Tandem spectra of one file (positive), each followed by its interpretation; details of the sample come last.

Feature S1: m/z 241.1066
55.018   100 "C3H3O+" | 79.054   79 "C6H7+" | 93.070   96 "C7H9+" | 107.085   178 "C8H11+" | 111.044   95 "C6H7O2+" | 135.080   1000 "C9H11O+" | 137.096   245 "C9H13O+" | 145.065   80 "C10H9O+ (C2H8O4 lost)" | 147.080   119 "C10H11O+ (C2H6O4 lost)" | 149.096   164 "C10H13O+ (C2H4O4 lost)" | 153.054   118 "C8H9O3+ (C4H8O2 lost)" | 153.091   270 "C9H13O2+ (C3H4O3 lost)" | 163.075   426 "C10H11O2+ (C2H6O3 lost)" | 165.090   155 "C10H13O2+ (C2H4O3 lost)" | 167.106   230 "C10H15O2+ (C2H2O3 lost)" | 181.085   274 "C10H13O3+ (C2H4O2 lost)" | 193.086   108 "C11H13O3+ (CH4O2 lost)" | 195.101   489 "C11H15O3+ (CH2O2 lost)" | 198.113   84 | 199.115   290 | 223.094   84 | 241.103   98
Assignment: Ion C12H17O5+, likely [M+H]+ of C12H16O5; structure open. Estimated probability 0.90. Retention 2.0 min.

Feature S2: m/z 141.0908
55.018   156 "C3H3O+ (C5H10O lost)" | 67.054   348 "C5H7+ (C3H6O2 lost)" | 69.070   161 "C5H9+ (C3H4O2 lost)" | 71.049   238 "C4H7O+ (C4H6O lost)" | 72.937   365 | 74.096   166 | 81.033   293 "C5H5O+ (C3H8O lost)" | 81.070   341 "C6H9+ (C2H4O2 lost)" | 90.947   307 | 95.049   458 "C6H7O+ (C2H6O lost)" | 95.085   1000 "C7H11+ (CH2O2 lost)" | 97.028   164 "C5H5O2+ (C3H8 lost)" | 97.065   410 "C6H9O+ (C2H4O lost)" | 100.039   236 | 113.059   333 "C6H9O2+ (C2H4 lost)" | 113.963   920 | 114.091   215 | 115.039   214 | 123.044   256 | 123.080   181 "C8H11O+ (H2O lost)" | 131.974   624 | 141.091   329 "C8H13O2+ precursor"
Assignment: Ion formula C8H13O2+; adduct and structure open. Estimated probability 0.99. Retention 2.0 min.

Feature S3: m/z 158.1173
55.054   77 "C4H7+" | 55.935   75 | 67.054   57 "C5H7+ (C3H9NO2 lost)" | 69.033   57 "C4H5O+ (C4H11NO lost)" | 69.070   108 "C5H9+ (C3H7NO2 lost)" | 71.049   55 "C4H7O+ (C4H9NO lost)" | 81.070   58 "C6H9+ (C2H7NO2 lost)" | 83.049   57 "C5H7O+ (C3H9NO lost)" | 95.085   246 "C7H11+ (CH5NO2 lost)" | 97.065   101 "C6H9O+ (C2H7NO lost)" | 98.096   56 "C6H12N+ (C2H4O2 lost)" | 99.044   94 "C5H7O2+ (C3H9N lost)" | 106.992   54 | 111.044   144 | 113.059   120 "C6H9O2+ (C2H7N lost)" | 116.107   55 "C6H14NO+ (C2H2O lost)" | 125.002   146 | 128.950   77 | 140.107   100 "C8H14NO+ (H2O lost)" | 144.057   195 | 146.961   84 | 158.117   1000 "C8H16NO2+ precursor"
Assignment: Ion formula C8H16NO2+; adduct and structure open. Estimated probability 0.92. Retention 2.1 min.

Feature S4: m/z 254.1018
57.070   112 "C4H9+" | 69.070   109 "C5H9+" | 81.070   182 "C6H9+" | 87.044   133 "C4H7O2+" | 94.029   95 "C5H4NO+" | 94.065   126 "C6H8N+" | 95.085   146 "C7H11+" | 109.101   103 "C8H13+" | 122.060   151 "C7H8NO+" | 146.096   92 "C10H12N+" | 148.075   99 "C9H10NO+" | 162.091   133 "C10H12NO+ (C2H4O4 lost)" | 164.106   93 "C10H14NO+ (C2H2O4 lost)" | 180.101   229 "C10H14NO2+ (C2H2O3 lost)" | 190.085   337 "C11H12NO2+ (CH2O2 + H2O lost)" | 194.080   98 "C10H12NO3+ (C2H4O2 lost)" | 208.096   521 "C11H14NO3+ (CH2O2 lost)" | 212.127   126 | 218.081   1000 "C12H12NO3+ (2 H2O lost)" | 236.089   180 | 237.074   135 | 254.100   305 "C12H16NO5+ precursor"
Assignment: Ion formula C12H16NO5+; adduct and structure open. Estimated probability 1.00. Retention 2.1 min.

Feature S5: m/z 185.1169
57.070   223 "C4H9+" | 67.054   253 "C5H7+" | 79.054   169 "C6H7+" | 81.070   1000 "C6H9+" | 84.959   197 | 85.028   120 "C4H5O2+" | 93.070   246 "C7H9+ (C3H8O3 lost)" | 95.085   99 "C7H11+ (C3H6O3 lost)" | 97.065   63 "C6H9O+ (C4H8O2 lost)" | 102.055   193 | 102.091   217 | 121.065   73 "C8H9O+ (C2H8O2 lost)" | 121.101   971 "C9H13+ (CH2O2 + H2O lost)" | 123.080   65 "C8H11O+ (C2H6O2 lost)" | 123.117   320 "C9H15+ (CH2O3 lost)" | 125.059   237 "C7H9O2+ (C3H8O lost)" | 139.075   276 "C8H11O2+ (C2H6O lost)" | 139.111   100 "C9H15O+ (CH2O2 lost)" | 149.096   197 "C10H13O+ (2 H2O lost)" | 167.070   157 | 167.106   596 "C10H15O2+ (H2O lost)" | 185.117   752 "C10H17O3+ precursor"
Assignment: Ion C10H17O3+, likely [M+H]+ of C10H16O3; structure open. Estimated probability 0.92. Retention 2.1 min.

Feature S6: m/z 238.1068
79.054   43 "C6H7+" | 121.065   47 "C8H9O+" | 123.044   80 "C7H7O2+" | 133.065   43 "C9H9O+" | 137.060   30 | 150.091   1000 "C9H12NO+ (C3H4O3 lost)" | 151.039   41 "C8H7O3+ (C4H9NO lost)" | 151.075   32 | 151.095   43 | 153.091   44 "C9H13O2+ (C3H3NO2 lost)" | 179.070   145 "C10H11O3+ (C2H5NO lost)" | 192.102   604 "C11H14NO2+ (CH2O2 lost)" | 196.096   81 "C10H14NO3+ (C2H2O lost)" | 197.080   97 "C10H13O4+ (C2H3N lost)" | 198.112   413 | 219.065   207 | 220.068   54 | 238.107   32 "C12H16NO4+ precursor"
Assignment: Ion C12H16NO4+, likely [M+H]+ of C12H15NO4; structure open. Estimated probability 0.99. Retention 2.1 min.

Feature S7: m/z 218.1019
69.070   178 "C5H9+" | 86.096   103 "C5H12N+" | 104.034   412 "C3H6NO3+" | 107.085   31 | 112.075   42 "C6H10NO+" | 116.034   89 "C4H6NO3+" | 128.950   46 | 135.081   35 | 146.961   35 | 154.086   89 "C8H12NO2+ (CH2O2 + H2O lost)" | 159.091   154 | 160.075   225 | 163.075   36 | 172.096   1000 "C8H14NO3+ (CH2O2 lost)" | 173.100   50 | 176.972   159 | 177.102   98 | 181.086   33 | 191.070   47 | 194.982   78 | 201.054   56 | 201.102   52
Assignment: Ion C9H16NO5+, likely [M+H]+ of C9H15NO5; structure open. Estimated probability 0.99. Retention 2.1 min.

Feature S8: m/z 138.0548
53.039   32 | 56.965   55 | 81.070   34 | 83.049   34 | 93.070   59 | 95.049   31 | 97.065   35 | 109.028   151 "C6H5O2+ (CH3N lost)" | 110.031   32 | 110.060   31 | 111.044   36 | 120.044   1000 "C7H6NO+ (H2O lost)" | 121.028   57 "C7H5O2+ (NH3 lost)" | 121.047   51 | 127.039   99 | 138.055   144 "C7H8NO2+ precursor"
Assignment: Ion formula C7H8NO2+; adduct and structure open. Estimated probability 1.00. Retention 2.1 min.

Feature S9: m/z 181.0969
79.054   19 "C6H7+" | 93.070   32 "C7H9+ (C2H4N2O2 lost)" | 95.049   30 "C6H7O+ (C3H6N2O lost)" | 97.028   13 "C5H5O2+ (C4H8N2 lost)" | 107.085   27 "C8H11+ (CH2N2O2 lost)" | 109.076   13 "C6H9N2+ (C3H4O2 lost)" | 111.968   31 | 120.044   14 "C7H6NO+ (C2H7NO lost)" | 121.065   35 "C8H9O+ (CH4N2O lost)" | 121.101   14 | 129.979   16 | 135.080   49 | 135.091   224 "C8H11N2+ (CH2O2 lost)" | 135.116   14 | 136.100   26 "C8H12N2+•" | 139.039   25 | 151.073   11 | 153.091   15 | 163.039   11 | 163.075   57 | 163.086   195 "C9H11N2O+ (H2O lost)" | 181.097   1000 "C9H13N2O2+ precursor"
Assignment: Ion formula C9H13N2O2+; adduct and structure open. Estimated probability 0.99. Retention 2.1 min.

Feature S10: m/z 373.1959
72.081   57 "C4H10N+" | 84.081   289 "C5H10N+" | 98.096   56 "C6H12N+" | 111.044   125 "C6H7O2+" | 129.055   121 "C6H9O3+" | 147.065   152 "C6H11O4+" | 179.154   188 "C11H19N2+" | 200.129   72 "C10H18NO3+" | 207.149   69 "C12H19N2O+" | 210.111   215 "C11H16NO3+" | 218.138   152 "C10H20NO4+" | 225.159   656 "C12H21N2O2+" | 228.123   451 "C11H18NO4+" | 246.133   833 "C11H20NO5+" | 253.155   211 "C13H21N2O3+" | 265.155   206 "C14H21N2O3+" | 327.190   879 "C16H27N2O5+ (CH2O2 lost)" | 328.195   61 | 345.202   747 "C16H29N2O6+ (CO lost)" | 346.204   58 | 355.185   178 "C17H27N2O6+ (H2O lost)" | 373.196   1000 "C17H29N2O7+ precursor"
Assignment: Ion formula C17H29N2O7+; adduct and structure open. Estimated probability 0.99. Retention 2.1 min.

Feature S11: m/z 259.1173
55.018   76 "C3H3O+" | 107.085   95 "C8H11+" | 135.080   1000 "C9H11O+" | 137.096   215 "C9H13O+" | 145.065   91 "C10H9O+" | 147.080   151 "C10H11O+" | 149.096   217 "C10H13O+" | 153.054   123 "C8H9O3+" | 153.091   231 "C9H13O2+" | 163.075   797 "C10H11O2+ (C2H8O4 lost)" | 165.090   203 "C10H13O2+ (C2H6O4 lost)" | 167.106   223 "C10H15O2+ (C2H4O4 lost)" | 177.091   72 "C11H13O2+ (CH6O4 lost)" | 181.086   374 "C10H13O3+ (C2H6O3 lost)" | 191.070   177 "C11H11O3+ (CH8O3 lost)" | 193.086   231 "C11H13O3+ (CH6O3 lost)" | 195.101   767 "C11H15O3+ (CH2O2 + H2O lost)" | 209.080   141 "C11H13O4+ (CH6O2 lost)" | 213.111   101 "C11H17O4+ (CH2O2 lost)" | 223.096   153 "C12H15O4+ (2 H2O lost)" | 231.065   127 | 241.106   340 "C12H17O5+ (H2O lost)"
Assignment: Ion C12H19O6+, likely [M+H]+ of C12H18O6; structure open. Estimated probability 0.95. Retention 2.1 min.

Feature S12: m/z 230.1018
57.070   182 "C4H9+" | 67.054   48 "C5H7+" | 81.070   57 "C6H9+" | 85.065   72 "C5H9O+" | 86.096   52 "C5H12N+" | 95.085   77 "C7H11+" | 100.039   174 "C4H6NO2+" | 109.101   116 "C8H13+" | 113.023   53 "C5H5O3+" | 123.080   65 "C8H11O+" | 125.059   54 "C7H9O2+" | 128.034   102 "C5H6NO3+" | 141.091   1000 "C8H13O2+ (C2H3NO3 lost)" | 151.075   76 "C9H11O2+ (CH5NO3 lost)" | 156.102   65 "C8H14NO2+ (C2H2O3 lost)" | 166.086   130 "C9H12NO2+ (CH2O2 + H2O lost)" | 169.086   88 "C9H13O3+ (CH3NO2 lost)" | 170.117   51 | 184.096   275 "C9H14NO3+ (CH2O2 lost)" | 194.081   300 "C10H12NO3+ (2 H2O lost)" | 212.091   287 "C10H14NO4+ (H2O lost)" | 230.104   70 "C10H16NO5+ precursor"
Assignment: Ion C10H16NO5+, likely [M+H]+ of C10H15NO5; structure open. Estimated probability 0.81. Retention 2.2 min.

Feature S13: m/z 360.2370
59.049   61 "C3H7O+" | 67.054   36 | 73.028   153 "C3H5O2+" | 76.076   107 "C3H10NO+" | 81.070   102 "C6H9+" | 84.081   100 "C5H10N+" | 85.065   35 | 102.091   58 "C5H12NO+" | 103.075   42 "C5H11O2+" | 116.107   1000 "C6H14NO+" | 123.116   338 "C9H15+" | 129.090   47 "C7H13O2+" | 142.122   47 "C8H16NO+" | 145.049   50 "C6H9O4+" | 146.098   80 | 159.065   153 "C7H11O4+" | 176.091   123 "C7H14NO4+" | 216.122   656 "C10H18NO4+" | 217.126   40 | 319.194   35 | 337.204   37 | 360.237   789 "C18H34NO6+ precursor"
Assignment: Ion C18H34NO6+, likely [M+H]+ of C18H33NO6; structure open. Estimated probability 0.92. Retention 2.2 min.

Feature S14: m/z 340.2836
57.070   77 "C4H9+" | 60.045   373 "C2H6NO+" | 67.054   82 "C5H7+" | 69.070   283 "C5H9+" | 81.070   96 "C6H9+" | 83.085   293 "C6H11+" | 95.086   237 "C7H11+" | 97.101   236 "C7H13+" | 109.101   100 "C8H13+" | 205.086   185 | 207.033   87 | 217.085   182 | 221.045   160 | 233.081   330 | 249.039   249 | 263.237   83 "C18H31O+ (C2H7NO2 lost)" | 271.048   84 | 280.263   288 "C18H34NO+ (C2H4O2 lost)" | 298.273   608 "C18H36NO2+ (C2H2O lost)" | 305.065   93 | 322.272   79 "C20H36NO2+ (H2O lost)" | 340.284   1000 "C20H38NO3+ precursor"
Assignment: Ion formula C20H38NO3+; adduct and structure open. Estimated probability 1.00. Retention 2.2 min.

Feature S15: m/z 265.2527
57.070   234 "C4H9+" | 67.054   291 "C5H7+" | 69.070   450 "C5H9+" | 72.081   479 | 81.070   492 "C6H9+" | 83.085   386 "C6H11+" | 93.070   206 "C7H9+" | 95.085   600 "C7H11+" | 97.101   352 "C7H13+" | 99.044   243 | 107.085   226 "C8H11+" | 109.101   368 "C8H13+" | 121.101   347 "C9H13+" | 123.116   217 "C9H15+" | 135.116   273 "C10H15+" | 139.039   345 | 149.132   199 "C11H17+" | 168.078   488 | 203.106   384 | 219.065   282 | 247.241   421 "C18H31+ (H2O lost)" | 265.252   1000 "C18H33O+ precursor"
Assignment: Ion formula C18H33O+; adduct and structure open. Estimated probability 0.99. Retention 2.3 min.

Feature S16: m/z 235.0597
161.096   44 | 162.054   34 | 162.091   46 | 175.075   80 | 185.059   34 | 188.070   172 | 189.054   443 "C11H9O3+ (CH2O2 lost)" | 189.090   100 | 190.085   141 | 191.070   49 "C11H11O3+ (CO2 lost)" | 193.049   199 "C10H9O4+ (C2H2O lost)" | 207.065   35 | 217.049   1000 "C12H9O4+ (H2O lost)" | 217.083   236 | 218.053   60 | 235.059   154 "C12H11O5+ precursor"
Assignment: Ion C12H11O5+, likely [M+H]+ of C12H10O5; structure open. Estimated probability 0.91. Retention 2.3 min.
Candidates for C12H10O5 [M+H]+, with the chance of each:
Cc1cc(=O)c2c(CC(=O)O)cc(O)cc2o1 (0.12)
Anhydrobrazilic Acid, COc1ccc2c(=O)c(CC(=O)O)coc2c1 (0.08)
6-acetyl-5,7-dihydroxy-2-methylchromen-4-one, CC(=O)c1c(O)cc2oc(C)cc(=O)c2c1O (0.04)
something else (0.76)

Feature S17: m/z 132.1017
69.070   81 "C5H9+ (CH5NO2 lost)" | 86.096   1000 "C5H12N+ (CH2O2 lost)" | 87.100   45 | 91.054   48 | 105.070   199 | 132.102   43 "C6H14NO2+ precursor"
Assignment: Ion C6H14NO2+, likely [M+H]+ of C6H13NO2; structure open. Estimated probability 1.00. Retention 2.3 min.
Candidates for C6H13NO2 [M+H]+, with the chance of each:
Leucine, CC(C)CC(N)C(=O)O (0.15)
Isoleucine, CCC(C)C(N)C(=O)O (0.04)
Norleucine, CCCCC(N)C(=O)O (0.04)
something else (0.77)

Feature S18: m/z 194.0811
79.054   44 "C6H7+" | 81.070   394 "C6H9+" | 95.085   60 "C7H11+ (C3HNO3 lost)" | 105.070   73 "C8H9+ (C2H3NO3 lost)" | 109.065   418 "C7H9O+ (C3H3NO2 lost)" | 112.076   43 "C6H10NO+ (C4H2O2 lost)" | 113.963   118 | 123.044   40 "C7H7O2+ (C3H5NO lost)" | 123.080   44 "C8H11O+ (C2HNO2 lost)" | 131.974   62 | 133.065   127 "C9H9O+ (CH3NO2 lost)" | 136.039   57 "C7H6NO2+ (C3H6O lost)" | 137.059   1000 "C8H9O2+ (C2H3NO lost)" | 149.059   83 "C9H9O2+ (CH3NO lost)" | 150.091   71 "C9H12NO+ (CO2 lost)" | 151.075   159 "C9H11O2+ (HNCO lost)" | 155.034   35 | 161.059   40 | 165.088   50 | 177.054   106 "C10H9O3+ (NH3 lost)" | 178.086   205 | 179.070   159
Assignment: Ion formula C10H12NO3+; adduct and structure open. Estimated probability 0.96. Retention 2.3 min.

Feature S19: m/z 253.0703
81.070   103 "C6H9+" | 104.034   179 | 107.049   245 "C7H7O+" | 120.057   311 "C8H8O+•" | 122.054   129 | 123.044   113 "C7H7O2+" | 123.117   172 | 131.049   85 "C9H7O+" | 146.096   255 | 167.034   84 "C8H7O4+ (C4H6O2 lost)" | 189.054   418 "C11H9O3+ (CH2O2 + H2O lost)" | 192.065   117 | 192.102   404 | 193.049   1000 "C10H9O4+ (C2H4O2 lost)" | 193.106   78 | 202.107   191 | 202.122   84 | 206.117   262 | 212.128   79 | 217.049   944 "C12H9O4+ (2 H2O lost)" | 218.053   77 | 235.060   483 "C12H11O5+ (H2O lost)"
Assignment: Ion C12H13O6+, likely [M+H]+ of C12H12O6; structure open. Estimated probability 0.95. Retention 2.4 min.
Candidates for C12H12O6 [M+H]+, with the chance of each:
CC1(O)CC(=O)c2c(CC(=O)O)cc(O)cc2O1 (in silico) (0.12)
something else (0.88)

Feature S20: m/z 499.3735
84.080   61 "C5H10N+" | 102.091   371 "C5H12NO+" | 116.107   1000 "C6H14NO+" | 123.117   107 "C9H15+" | 142.123   69 "C8H16NO+" | 184.169   182 "C11H22NO+" | 198.185   63 "C12H24NO+" | 302.195   93 "C15H28NO5+" | 399.286   33 | 499.373   807 "C27H51N2O6+ precursor"
Assignment: Ion C27H51N2O6+, likely [M+H]+ of C27H50N2O6; structure open. Estimated probability 0.97. Retention 2.4 min.

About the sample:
Source: Alternaria
Mass spectrometer: Q Exactive
Time: 3 weeks
Material: fungal culture extract
Method: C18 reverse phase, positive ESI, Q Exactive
Extract: ethyl acetate
Title: Chemical and Genetic Fungal Diversity
